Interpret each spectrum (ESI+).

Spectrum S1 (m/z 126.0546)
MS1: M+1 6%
126.0544 : 100 C6H8NO2+ (precursor)
71.0124 : 8 C3H3O2+ loss of C3H5N
53.0383 : 8 C4H5+ loss of C2H3NO2
81.0331 : 7 C5H5O+ loss of CH3NO
56.0492 : 7 C3H6N+ loss of C3H2O2
80.0490 : 5 C5H6N+ loss of CH2O2
70.0647 : 4 C4H8N+ loss of C2O2
108.0439 : 4 C6H6NO+ loss of H2O
55.0539 : 3 C4H7+ loss of C2HNO2
109.0279 : 3 C6H5O2+ loss of NH3
54.0336 : 3 C3H4N+ loss of C3H4O2
68.9968 : 2 C3HO2+ loss of C3H7N
57.0333 : 2 C3H5O+ loss of C3H3NO
55.0176 : 2 C3H3O+ loss of C3H5NO
98.0598 : 2 C5H8NO+ loss of CO
80.0514 : 1
Call: Composition C6H8NO2+; not identified further. tR 155 s. Energy setting: 35.

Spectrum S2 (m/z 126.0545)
126.0544 : 100 C6H8NO2+ (precursor)
53.0383 : 10 C4H5+ loss of C2H3NO2
56.0492 : 7 C3H6N+ loss of C3H2O2
71.0124 : 7 C3H3O2+ loss of C3H5N
81.0331 : 7 C5H5O+ loss of CH3NO
108.0439 : 5 C6H6NO+ loss of H2O
80.0490 : 4 C5H6N+ loss of CH2O2
54.0335 : 4 C3H4N+ loss of C3H4O2
55.0539 : 4 C4H7+ loss of C2HNO2
70.0648 : 3 C4H8N+ loss of C2O2
98.0596 : 3 C5H8NO+ loss of CO
58.0648 : 2
109.0279 : 2 C6H5O2+ loss of NH3
57.0332 : 2 C3H5O+ loss of C3H3NO
68.9968 : 2 C3HO2+ loss of C3H7N
55.0176 : 1 C3H3O+ loss of C3H5NO
55.0553 : 1
101.9877 : 1
Call: Composition C6H8NO2+; not identified further. tR 159 s. Energy setting: 35.

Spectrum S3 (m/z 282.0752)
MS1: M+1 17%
264.0644 : 100 C16H10NO3+ loss of H2O
282.0748 : 21 C16H12NO4+ (precursor)
208.0748 : 12 C14H10NO+ loss of C2H2O3
236.0699 : 4 C15H10NO2+ loss of CH2O2
148.0385 : 4
180.0799 : 4
134.0961 : 2
223.1220 : 2
Call: C16H12NO4+; most likely C16H11NO4 as [M+H]+. No structure assigned. tR 160 s. Energy setting: 35.

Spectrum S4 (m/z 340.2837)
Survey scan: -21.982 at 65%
340.2838 : 100 C20H38NO3+ (precursor)
70.0648 : 7 C4H8N+
336.8865 : 6
93.1067 : 5
81.0694 : 5 C6H9+
102.0907 : 5 C5H12NO+
Call: Composition C20H38NO3+; not identified further. tR 160 s. Energy setting: 35.
Candidates for C20H37NO3 [M+H]+, with the chance of each: CC(=O)CCCCCCCCCCC1CCC(OC(C)=O)C(C)N1 (0.28); not listed (0.72)

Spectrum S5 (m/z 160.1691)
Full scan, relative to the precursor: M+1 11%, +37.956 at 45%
100.1116 : 100 C6H14N+ loss of C3H8O
58.0648 : 35 C3H8N+
160.1690 : 33 C9H22NO+ (precursor)
57.0695 : 9 C4H9+
104.1063 : 4
100.0751 : 4
142.1580 : 4
131.1150 : 3
97.0793 : 3
82.0476 : 3
121.9215 : 3
Call: C9H22NO+; most likely C9H21NO as [M+H]+. No structure assigned. tR 161 s. Energy setting: 35.
Candidates for C9H21NO [M+H]+, with the chance of each: 4-[butyl(methyl)amino]butan-2-ol, CCCCN(C)CCC(C)O (in silico) (0.15); not listed (0.85)

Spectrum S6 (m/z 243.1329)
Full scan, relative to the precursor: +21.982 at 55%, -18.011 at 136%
98.0595 : 100 C5H8NO+
70.0647 : 34 C4H8N+
128.0699 : 32 C6H10NO2+
126.0544 : 31 C6H8NO2+
197.1271 : 14 C10H17N2O2+ loss of CH2O2
94.1268 : 11
236.9743 : 9
197.1079 : 8
236.0744 : 8
150.8185 : 7
Call: C11H19N2O4+; most likely C11H18N2O4 as [M+H]+. No structure assigned. Class: Carboxylic acids and derivatives. tR 161 s. Energy setting: 35.
Candidates for C11H18N2O4 [M+H]+, with the chance of each: CC(C)C(NC(=O)CN1CCCC1=O)C(=O)O (0.08); CC(C)C(NC(=O)C1CCCN1C=O)C(=O)O (in silico) (0.05); not listed (0.87)

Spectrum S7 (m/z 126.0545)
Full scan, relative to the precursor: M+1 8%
126.0544 : 100 C6H8NO2+ (precursor)
53.0383 : 10 C4H5+ loss of C2H3NO2
56.0492 : 7 C3H6N+ loss of C3H2O2
81.0331 : 6 C5H5O+ loss of CH3NO
71.0124 : 6 C3H3O2+ loss of C3H5N
80.0490 : 5 C5H6N+ loss of CH2O2
109.0279 : 4 C6H5O2+ loss of NH3
108.0438 : 4 C6H6NO+ loss of H2O
54.0335 : 4 C3H4N+ loss of C3H4O2
70.0647 : 3 C4H8N+ loss of C2O2
98.0595 : 3 C5H8NO+ loss of CO
57.0332 : 3 C3H5O+ loss of C3H3NO
68.9967 : 3 C3HO2+ loss of C3H7N
55.0540 : 2 C4H7+ loss of C2HNO2
55.0175 : 2 C3H3O+ loss of C3H5NO
84.0804 : 1
73.0588 : 1
58.0648 : 1
Call: Composition C6H8NO2+; not identified further. tR 164 s. Energy setting: 35.

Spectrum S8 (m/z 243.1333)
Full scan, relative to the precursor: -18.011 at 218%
59.0600 : 100 C2H7N2+
98.0596 : 49 C5H8NO+
126.0546 : 18 C6H8NO2+
70.0648 : 16 C4H8N+
128.0701 : 14 C6H10NO2+
197.1279 : 10 C10H17N2O2+ loss of CH2O2
77.8753 : 10
235.7869 : 9
Call: C11H19N2O4+; most likely C11H18N2O4 as [M+H]+. No structure assigned. Class: Carboxylic acids and derivatives. tR 164 s. Energy setting: 35.
Candidates for C11H18N2O4 [M+H]+, with the chance of each: CC(C)C(NC(=O)C1CCCN1C=O)C(=O)O (in silico) (0.08); CC(C)C(NC(=O)CN1CCCC1=O)C(=O)O (0.05); not listed (0.87)

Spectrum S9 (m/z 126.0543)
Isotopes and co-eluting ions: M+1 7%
126.0544 : 100 C6H8NO2+ (precursor)
53.0383 : 8 C4H5+ loss of C2H3NO2
71.0124 : 7 C3H3O2+ loss of C3H5N
56.0491 : 5 C3H6N+ loss of C3H2O2
81.0330 : 5 C5H5O+ loss of CH3NO
80.0491 : 4 C5H6N+ loss of CH2O2
54.0335 : 4 C3H4N+ loss of C3H4O2
108.0439 : 4 C6H6NO+ loss of H2O
70.0647 : 4 C4H8N+ loss of C2O2
109.0281 : 3 C6H5O2+ loss of NH3
57.0332 : 2 C3H5O+ loss of C3H3NO
98.0597 : 2 C5H8NO+ loss of CO
55.0176 : 2 C3H3O+ loss of C3H5NO
53.0397 : 2
55.0539 : 2 C4H7+ loss of C2HNO2
84.9593 : 1
68.9966 : 1 C3HO2+ loss of C3H7N
109.9107 : 1
Call: Composition C6H8NO2+; not identified further. tR 167 s. Energy setting: 35.

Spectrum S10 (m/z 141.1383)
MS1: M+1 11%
141.1380 : 100 C8H17N2+ (precursor)
110.0959 : 26 C7H12N+ loss of CH5N
85.0755 : 20 C4H9N2+ loss of C4H8
68.0491 : 16 C4H6N+ loss of C4H11N
58.0648 : 9 C3H8N+ loss of C5H9N
57.0695 : 9 C4H9+ loss of C4H8N2
56.0492 : 8 C3H6N+ loss of C5H11N
86.0959 : 7 C5H12N+ loss of C3H5N
55.0539 : 6 C4H7+ loss of C4H10N2
70.0646 : 6 C4H8N+ loss of C4H9N
95.0600 : 5
103.9193 : 4
116.9711 : 4
Call: C8H17N2+; most likely C8H16N2 as [M+H]+. No structure assigned. tR 168 s. Energy setting: 35.

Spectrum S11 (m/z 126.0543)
126.0544 : 100 C6H8NO2+ (precursor)
53.0383 : 8 C4H5+ loss of C2H3NO2
56.0491 : 7 C3H6N+ loss of C3H2O2
71.0124 : 6 C3H3O2+ loss of C3H5N
81.0331 : 5 C5H5O+ loss of CH3NO
54.0335 : 5 C3H4N+ loss of C3H4O2
80.0490 : 5 C5H6N+ loss of CH2O2
108.0439 : 5 C6H6NO+ loss of H2O
70.0647 : 4 C4H8N+ loss of C2O2
108.0632 : 3
98.0596 : 3 C5H8NO+ loss of CO
55.0539 : 3 C4H7+ loss of C2HNO2
109.0279 : 2 C6H5O2+ loss of NH3
53.0397 : 2
57.0332 : 2 C3H5O+ loss of C3H3NO
55.0176 : 2 C3H3O+ loss of C3H5NO
68.9967 : 1 C3HO2+ loss of C3H7N
104.9303 : 1
Call: C6H8NO2+; most likely C6H7NO2 as [M+H]+. No structure assigned. tR 171 s. Energy setting: 35.
Candidates for C6H7NO2 [M+H]+, with the chance of each: 2-methyl-4H-1,4-oxazepin-5-one, CC1=CNC(=O)C=CO1 (0.06); Cc1occc(=O)c1N (in silico) (0.04); Cc1c(N)occc1=O (in silico) (0.03); not listed (0.87)

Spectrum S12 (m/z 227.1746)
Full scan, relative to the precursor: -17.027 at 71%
227.1747 : 100 C12H23N2O2+ (precursor)
100.1116 : 99 C6H14N+
85.0644 : 63 C5H9O+
149.0955 : 45 C10H13O+ loss of C2H10N2O
70.0648 : 40 C4H8N+
166.1213 : 38 C10H16NO+ loss of C2H7NO
114.0909 : 37 C6H12NO+
209.1638 : 36 C12H21N2O+ loss of H2O
96.0803 : 34 C6H10N+
108.0802 : 29 C7H10N+
131.0847 : 29 C10H11+ loss of C2H12N2O2
99.0437 : 28 C5H7O2+
97.0391 : 27 C4H5N2O+
56.0491 : 25 C3H6N+
79.0540 : 24 C6H7+
71.9945 : 24
117.9016 : 22
155.8998 : 21
Call: Best ion formula, uncertain: C12H23N2O2+. tR 171 s. Energy setting: 35.

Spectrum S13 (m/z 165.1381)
165.1380 : 100 C10H17N2+ (precursor)
150.1144 : 12 C9H14N2+•
149.1067 : 7 C9H13N2+ loss of CH4
109.0754 : 7 C6H9N2+ loss of C4H8
110.0833 : 6
123.0910 : 5 C7H11N2+ loss of C3H6
59.0490 : 3
122.0833 : 3 C7H10N2+•
137.0704 : 3
Call: Composition C10H17N2+; not identified further. tR 171 s. Energy setting: 35.

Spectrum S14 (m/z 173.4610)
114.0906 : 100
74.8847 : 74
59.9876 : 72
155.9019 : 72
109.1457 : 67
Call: No confident match or formula. tR 174 s. Energy setting: 35.

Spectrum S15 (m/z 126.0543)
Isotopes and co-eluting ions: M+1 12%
126.0543 : 100 C6H8NO2+ (precursor)
71.0124 : 8 C3H3O2+ loss of C3H5N
53.0383 : 8 C4H5+ loss of C2H3NO2
81.0330 : 8 C5H5O+ loss of CH3NO
56.0491 : 6 C3H6N+ loss of C3H2O2
54.0335 : 4 C3H4N+ loss of C3H4O2
80.0490 : 4 C5H6N+ loss of CH2O2
70.0647 : 4 C4H8N+ loss of C2O2
108.0436 : 3 C6H6NO+ loss of H2O
55.0539 : 3 C4H7+ loss of C2HNO2
109.0279 : 3 C6H5O2+ loss of NH3
57.0332 : 2 C3H5O+ loss of C3H3NO
98.0596 : 2 C5H8NO+ loss of CO
55.0176 : 2 C3H3O+ loss of C3H5NO
53.0395 : 1
58.0648 : 1
68.9967 : 1 C3HO2+ loss of C3H7N
84.9592 : 1
Call: C6H8NO2+; most likely C6H7NO2 as [M+H]+. No structure assigned. tR 174 s. Energy setting: 35.
Candidates for C6H7NO2 [M+H]+, with the chance of each: 2-methyl-4H-1,4-oxazepin-5-one, CC1=CNC(=O)C=CO1 (0.06); Cc1occc(=O)c1N (in silico) (0.04); Cc1c(N)occc1=O (in silico) (0.03); not listed (0.87)

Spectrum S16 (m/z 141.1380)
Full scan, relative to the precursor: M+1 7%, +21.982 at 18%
141.1380 : 100 C8H17N2+ (precursor)
71.0600 : 28 C3H7N2+ loss of C5H10
55.0539 : 17 C4H7+ loss of C4H10N2
124.1115 : 17 C8H14N+ loss of NH3
56.0493 : 9 C3H6N+ loss of C5H11N
116.9714 : 8
85.0756 : 8 C4H9N2+ loss of C4H8
68.0492 : 7 C4H6N+ loss of C4H11N
95.0598 : 5
67.0934 : 5
72.9117 : 4
Call: C8H17N2+; most likely C8H16N2 as [M+H]+. No structure assigned. tR 175 s. Energy setting: 35.

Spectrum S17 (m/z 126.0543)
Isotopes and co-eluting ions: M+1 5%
126.0544 : 100 C6H8NO2+ (precursor)
81.0331 : 7 C5H5O+ loss of CH3NO
53.0383 : 7 C4H5+ loss of C2H3NO2
71.0124 : 6 C3H3O2+ loss of C3H5N
56.0492 : 6 C3H6N+ loss of C3H2O2
80.0491 : 4 C5H6N+ loss of CH2O2
54.0335 : 4 C3H4N+ loss of C3H4O2
108.0438 : 4 C6H6NO+ loss of H2O
70.0647 : 4 C4H8N+ loss of C2O2
109.0278 : 2 C6H5O2+ loss of NH3
68.9968 : 2 C3HO2+ loss of C3H7N
53.0397 : 2
84.9593 : 2
55.0539 : 2 C4H7+ loss of C2HNO2
58.0648 : 1
55.0176 : 1 C3H3O+ loss of C3H5NO
57.0332 : 1 C3H5O+ loss of C3H3NO
72.9883 : 1
Call: C6H8NO2+; most likely C6H7NO2 as [M+H]+. No structure assigned. tR 177 s. Energy setting: 35.
Candidates for C6H7NO2 [M+H]+, with the chance of each: 2-methyl-4H-1,4-oxazepin-5-one, CC1=CNC(=O)C=CO1 (0.06); Cc1occc(=O)c1N (in silico) (0.04); Cc1c(N)occc1=O (in silico) (0.03); not listed (0.87)

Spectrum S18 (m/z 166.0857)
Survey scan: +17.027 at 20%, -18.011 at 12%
120.0802 : 100 C8H10N+ loss of CH2O2
148.0750 : 69 C9H10NO+ loss of H2O
166.0856 : 19 C9H12NO2+ (precursor)
96.0802 : 13 C6H10N+ loss of C3H2O2
124.0864 : 12
110.0596 : 11 C6H8NO+ loss of C3H4O
137.8396 : 5
92.0490 : 5 C6H6N+ loss of C3H6O2
138.1019 : 5
109.0758 : 5
68.0490 : 5 C4H6N+ loss of C5H6O2
55.0472 : 4
108.0805 : 4
Call: C9H12NO2+; most likely C9H11NO2 as [M+H]+. No structure assigned. tR 178 s. Energy setting: 35.
Candidates for C9H11NO2 [M+H]+, with the chance of each: Phenylalanine, NC(Cc1ccccc1)C(=O)O (0.15); not listed (0.85)

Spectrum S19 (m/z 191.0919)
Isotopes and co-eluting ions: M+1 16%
191.0919 : 100 C9H11N4O+ (precursor)
108.0550 : 47 C5H6N3+ loss of C4H5NO
81.0442 : 41 C4H5N2+
148.0862 : 5 C8H10N3+ loss of HNCO
134.0705 : 4 C7H8N3+ loss of C2H3NO
56.0491 : 4 C3H6N+
93.0440 : 3 C5H5N2+ loss of C4H6N2O
133.0628 : 3
121.0754 : 2 C7H9N2+ loss of C2H2N2O
164.0813 : 2 C8H10N3O+ loss of HCN
79.9195 : 2
99.9087 : 2
Call: C9H11N4O+; most likely C9H10N4O as [M+H]+. No structure assigned. tR 180 s. Energy setting: 35.

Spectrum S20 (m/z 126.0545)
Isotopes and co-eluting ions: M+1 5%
126.0544 : 100 C6H8NO2+ (precursor)
53.0383 : 10 C4H5+ loss of C2H3NO2
71.0124 : 8 C3H3O2+ loss of C3H5N
81.0331 : 7 C5H5O+ loss of CH3NO
56.0492 : 6 C3H6N+ loss of C3H2O2
70.0647 : 6 C4H8N+ loss of C2O2
108.0438 : 5 C6H6NO+ loss of H2O
54.0335 : 5 C3H4N+ loss of C3H4O2
80.0491 : 5 C5H6N+ loss of CH2O2
98.0595 : 4 C5H8NO+ loss of CO
84.0803 : 3
68.9967 : 3 C3HO2+ loss of C3H7N
55.0539 : 3 C4H7+ loss of C2HNO2
109.0280 : 3 C6H5O2+ loss of NH3
55.0175 : 2 C3H3O+ loss of C3H5NO
58.0649 : 2
57.0332 : 2 C3H5O+ loss of C3H3NO
113.0341 : 2
Call: C6H8NO2+; most likely C6H7NO2 as [M+H]+. No structure assigned. tR 181 s. Energy setting: 35.
Candidates for C6H7NO2 [M+H]+, with the chance of each: 2-methyl-4H-1,4-oxazepin-5-one, CC1=CNC(=O)C=CO1 (0.06); Cc1occc(=O)c1N (in silico) (0.04); Cc1c(N)occc1=O (in silico) (0.03); not listed (0.87)

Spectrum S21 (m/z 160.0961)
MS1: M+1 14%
56.0492 : 100 C3H6N+
58.0648 : 66 C3H8N+
160.0965 : 45 C7H14NO3+ (precursor)
99.0434 : 17 C5H7O2+ loss of C2H7NO
126.1562 : 16
93.0361 : 15
74.0256 : 13
65.0603 : 13
Call: C7H14NO3+; most likely C7H13NO3 as [M+H]+. No structure assigned. tR 181 s. Energy setting: 35.

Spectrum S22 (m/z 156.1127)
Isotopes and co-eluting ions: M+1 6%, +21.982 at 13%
156.1125 : 100 C7H14N3O+ (precursor)
58.0648 : 40 C3H8N+ loss of C4H6N2O
85.0756 : 19 C4H9N2+ loss of C3H5NO
111.0911 : 11 C6H11N2+ loss of CH3NO
152.9463 : 8
125.0733 : 7
63.8890 : 7
135.1780 : 7
Call: Composition C7H14N3O+; not identified further. tR 183 s. Energy setting: 35.

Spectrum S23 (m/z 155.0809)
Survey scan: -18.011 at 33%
155.0808 : 100 C7H11N2O2+ (precursor)
109.0756 : 37 C6H9N2+ loss of CH2O2
137.0704 : 20 C7H9N2O+ loss of H2O
130.9644 : 13
60.0373 : 13
Call: C7H11N2O2+; most likely C7H10N2O2 as [M+H]+. No structure assigned. tR 184 s. Energy setting: 35.
Candidates for C7H10N2O2 [M+H]+, with the chance of each: 3-(1H-imidazol-4-yl)-2-methylpropanoic acid, CC(Cc1c[nH]cn1)C(=O)O (0.29); 2-(5-ethyl-4H-pyrazol-3-yl)acetic acid, CCC1=NN=C(CC(=O)O)C1 (0.08); not listed (0.63)

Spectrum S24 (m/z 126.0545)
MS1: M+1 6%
126.0544 : 100 C6H8NO2+ (precursor)
53.0383 : 8 C4H5+ loss of C2H3NO2
71.0124 : 8 C3H3O2+ loss of C3H5N
81.0330 : 6 C5H5O+ loss of CH3NO
56.0491 : 6 C3H6N+ loss of C3H2O2
108.0438 : 6 C6H6NO+ loss of H2O
70.0648 : 4 C4H8N+ loss of C2O2
80.0490 : 4 C5H6N+ loss of CH2O2
98.0595 : 4 C5H8NO+ loss of CO
54.0335 : 3 C3H4N+ loss of C3H4O2
109.0279 : 3 C6H5O2+ loss of NH3
84.0552 : 3
57.0331 : 2 C3H5O+ loss of C3H3NO
55.0540 : 2 C4H7+ loss of C2HNO2
55.0175 : 2 C3H3O+ loss of C3H5NO
68.9967 : 1 C3HO2+ loss of C3H7N
70.0284 : 1 C3H4NO+ loss of C3H4O
58.0649 : 1
Call: Composition C6H8NO2+; not identified further. tR 184 s. Energy setting: 35.

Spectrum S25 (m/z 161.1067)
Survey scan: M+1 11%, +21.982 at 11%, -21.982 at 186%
161.1066 : 100 C10H13N2+ (precursor)
91.0537 : 11 C7H7+ loss of C3H6N2
120.0802 : 4 C8H10N+ loss of C2H3N
146.0834 : 3 C9H10N2+•
133.0756 : 2 C8H9N2+ loss of C2H4
145.0756 : 2 C9H9N2+ loss of CH4
103.0536 : 1 C8H7+ loss of C2H6N2
93.0695 : 1 C7H9+ loss of C3H4N2
52.9867 : 1
53.0317 : 1
Call: Composition C10H13N2+; not identified further. tR 184 s. Energy setting: 35.

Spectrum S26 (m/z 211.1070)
211.1070 : 100 C10H15N2O3+ (precursor)
70.0647 : 26 C4H8N+
165.1014 : 18 C9H13N2O+ loss of CH2O2
86.0596 : 16 C4H8NO+
98.0595 : 14 C5H8NO+
114.0545 : 11 C5H8NO2+ loss of C5H7NO
82.0648 : 11 C5H8N+
137.1067 : 10 C8H13N2+ loss of C2H2O3
56.0492 : 8 C3H6N+
193.0966 : 6 C10H13N2O2+ loss of H2O
178.9496 : 6
125.1280 : 6
181.8318 : 6
141.0640 : 6
68.0491 : 6 C4H6N+
156.9362 : 6
95.0845 : 5 C7H11+
103.9658 : 5
Call: Composition C10H15N2O3+; not identified further. Class: Carboxylic acids and derivatives. tR 185 s. Energy setting: 35.
Candidates for C10H14N2O3 [M+H]+, with the chance of each: Cyclic-Pro-hyp, O=C1C2CC(O)CN2C(=O)C2CCCN12 (0.21); Pelopurin A, O=C1C2CCCN2C(=O)C2(O)CCCN12 (0.12); not listed (0.67)

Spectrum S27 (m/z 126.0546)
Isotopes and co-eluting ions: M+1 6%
126.0544 : 100 C6H8NO2+ (precursor)
53.0383 : 11 C4H5+ loss of C2H3NO2
108.0438 : 8 C6H6NO+ loss of H2O
71.0124 : 7 C3H3O2+ loss of C3H5N
81.0331 : 5 C5H5O+ loss of CH3NO
56.0492 : 5 C3H6N+ loss of C3H2O2
80.0490 : 5 C5H6N+ loss of CH2O2
54.0335 : 3 C3H4N+ loss of C3H4O2
70.0647 : 3 C4H8N+ loss of C2O2
55.0540 : 2 C4H7+ loss of C2HNO2
98.0596 : 2 C5H8NO+ loss of CO
55.0176 : 2 C3H3O+ loss of C3H5NO
109.0280 : 2 C6H5O2+ loss of NH3
57.0332 : 2 C3H5O+ loss of C3H3NO
84.0553 : 1
65.0596 : 1
68.9969 : 1 C3HO2+ loss of C3H7N
58.0647 : 1
Call: Composition C6H8NO2+; not identified further. tR 187 s. Energy setting: 35.

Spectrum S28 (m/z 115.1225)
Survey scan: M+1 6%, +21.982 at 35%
115.1224 : 100 C6H15N2+ (precursor)
70.0648 : 49 C4H8N+ loss of C2H7N
59.0601 : 36 C2H7N2+ loss of C4H8
98.0960 : 33 C6H12N+ loss of NH3
57.0696 : 32 C4H9+ loss of C2H6N2
56.0492 : 14 C3H6N+ loss of C3H9N
84.0805 : 10 C5H10N+ loss of CH5N
72.0679 : 10
92.0727 : 4
58.0232 : 4
73.9503 : 3
Call: C6H15N2+; most likely C6H14N2 as [M+H]+. No structure assigned. Class: Organonitrogen compounds. tR 188 s. Energy setting: 35.
Candidates for C6H14N2 [M+H]+, with the chance of each: hexan-2-ylidenehydrazine, CCCCC(C)=NN (0.10); N'-methylpentanimidamide, CCCCC(N)=NC (0.03); 3-methylpentan-2-ylidenehydrazine, CCC(C)C(C)=NN (0.03); not listed (0.84)

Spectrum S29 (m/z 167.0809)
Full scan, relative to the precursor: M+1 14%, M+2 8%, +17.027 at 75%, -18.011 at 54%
167.0809 : 100 C8H11N2O2+ (precursor)
125.0704 : 81 C6H9N2O+ loss of C2H2O
107.0599 : 55 C6H7N2+ loss of C2H4O2
109.0755 : 39 C6H9N2+ loss of C2H2O2
97.0756 : 22 C5H9N2+ loss of C3H2O2
80.0491 : 20 C5H6N+ loss of C3H5NO2
84.9593 : 19
126.0544 : 14 C6H8NO2+ loss of C2H3N
88.0148 : 12
162.9856 : 11
146.9711 : 10
149.0709 : 10 C8H9N2O+ loss of H2O
Call: C8H11N2O2+; most likely C8H10N2O2 as [M+H]+. No structure assigned. tR 189 s. Energy setting: 35.
Candidates for C8H10N2O2 [M+H]+, with the chance of each: N-(5-methyl-6-oxo-1H-pyridin-3-yl)acetamide, CC(=O)Nc1c[nH]c(=O)c(C)c1 (0.45); N-(4-methyl-6-oxo-1H-pyridin-3-yl)acetamide, CC(=O)Nc1c[nH]c(=O)cc1C (0.04); not listed (0.51)

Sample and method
Organism or sample type: Homo sapiens
Instrument: Obitrap ID-X Tribrid
Study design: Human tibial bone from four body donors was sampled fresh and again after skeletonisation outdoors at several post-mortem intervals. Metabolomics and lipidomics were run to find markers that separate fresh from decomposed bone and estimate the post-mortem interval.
Decomposition stage: Skeletonised
Method: HILIC, positive ESI, metabolomics
Time: 219 days post-mortem
Clinical group: deceased body donor
Material: tibial bone
Study: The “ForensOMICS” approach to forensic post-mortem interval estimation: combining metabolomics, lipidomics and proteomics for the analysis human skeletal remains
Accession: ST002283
